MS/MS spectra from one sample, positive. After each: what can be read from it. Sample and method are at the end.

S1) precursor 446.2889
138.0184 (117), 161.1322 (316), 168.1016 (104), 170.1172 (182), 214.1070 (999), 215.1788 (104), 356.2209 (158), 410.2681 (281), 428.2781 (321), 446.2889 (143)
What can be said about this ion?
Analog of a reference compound (CCC(C)c1c(O)c(C(=O)C2C3C(C)CC(C)CC3C=CC2C2(C)OC2C)c(O)n1C); mass difference +15.9949, +O. Formula C26H39NO5, [M+H]+. The formula is firmer than the structure. Observed at 9.5 min.
Peak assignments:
m/z 446.2889 precursor
m/z 428.2781 C26H38NO4+ (H2O lost)
m/z 410.2681 C26H36NO3+ (2 H2O lost)
m/z 356.2209 C22H30NO3+ (C4H10O2 lost)
m/z 215.1788 C16H23+
m/z 214.1070 C10H16NO4+
m/z 170.1172 C9H16NO2+
m/z 168.1016 C9H14NO2+
m/z 161.1322 C12H17+

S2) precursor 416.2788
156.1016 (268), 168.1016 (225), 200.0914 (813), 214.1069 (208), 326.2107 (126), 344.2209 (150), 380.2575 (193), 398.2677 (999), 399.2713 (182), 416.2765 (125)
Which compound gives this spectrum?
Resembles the [M+H]+ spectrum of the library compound (CCC(C)c1c(O)c(C(=O)C2C3C(C)CC(C)CC3C=CC2C2(C)OC2C)c(O)n1C, m/z 430.2952); the precursor differs by -CH2. That gives C25H37NO4 ([M+H]+). Most simply one CH2 fewer (demethylated form or lower homolog), position undetermined. The scaffold is a hypothesis. Observed at 9.5 min.
Peak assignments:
m/z 416.2765 precursor
m/z 398.2677 C25H36NO3+ (H2O lost)
m/z 380.2575 C25H34NO2+ (2 H2O lost)
m/z 344.2209 C21H30NO3+ (C4H8O lost)
m/z 326.2107 C21H28NO2+ (C4H10O2 lost)
m/z 214.1069 C10H16NO4+
m/z 200.0914 C9H14NO4+
m/z 168.1016 C9H14NO2+
m/z 156.1016 C8H14NO2+

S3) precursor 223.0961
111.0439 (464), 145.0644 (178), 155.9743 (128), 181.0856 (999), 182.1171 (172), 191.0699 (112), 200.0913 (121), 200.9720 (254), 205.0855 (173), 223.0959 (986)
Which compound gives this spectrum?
Ion C12H15O4+, likely [M+H]+ of C12H14O4; structure open. (p = 0.82). Observed at 9.6 min.
Peak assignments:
m/z 223.0959 precursor
m/z 205.0855 C12H13O3+ (H2O lost)
m/z 191.0699 C11H11O3+ (CH4O lost)
m/z 181.0856 C10H13O3+ (C2H2O lost)
m/z 145.0644 C10H9O+ (C2H6O3 lost)
m/z 111.0439 C6H7O2+

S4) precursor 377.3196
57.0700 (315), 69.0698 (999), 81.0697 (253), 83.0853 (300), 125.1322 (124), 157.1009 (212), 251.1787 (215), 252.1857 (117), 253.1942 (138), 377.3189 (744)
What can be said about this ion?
Ion formula C28H41+; adduct and structure open. Likely class: Steroids and steroid derivatives. (p = 1.00). Observed at 9.6 min.
Peak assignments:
m/z 377.3189 precursor
m/z 253.1942 C19H25+
m/z 251.1787 C19H23+
m/z 157.1009 C12H13+
m/z 125.1322 C9H17+
m/z 83.0853 C6H11+
m/z 81.0697 C6H9+
m/z 69.0698 C5H9+
m/z 57.0700 C4H9+

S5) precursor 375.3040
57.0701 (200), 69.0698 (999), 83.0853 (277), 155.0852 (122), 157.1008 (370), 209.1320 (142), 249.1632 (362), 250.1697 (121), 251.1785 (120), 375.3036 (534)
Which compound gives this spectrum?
Ion formula C28H39+; adduct and structure open. (p = 1.00). Observed at 9.6 min.
Peak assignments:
m/z 375.3036 precursor
m/z 251.1785 C19H23+
m/z 249.1632 C19H21+
m/z 209.1320 C16H17+
m/z 157.1008 C12H13+
m/z 155.0852 C12H11+
m/z 83.0853 C6H11+
m/z 69.0698 C5H9+
m/z 57.0701 C4H9+

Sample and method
Organism: Alternaria
Instrument: Q Exactive
Time: 3 weeks
Material: fungal culture extract
Method: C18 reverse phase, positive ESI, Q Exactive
Extract: ethyl acetate
Title: Chemical and Genetic Fungal Diversity
Accession: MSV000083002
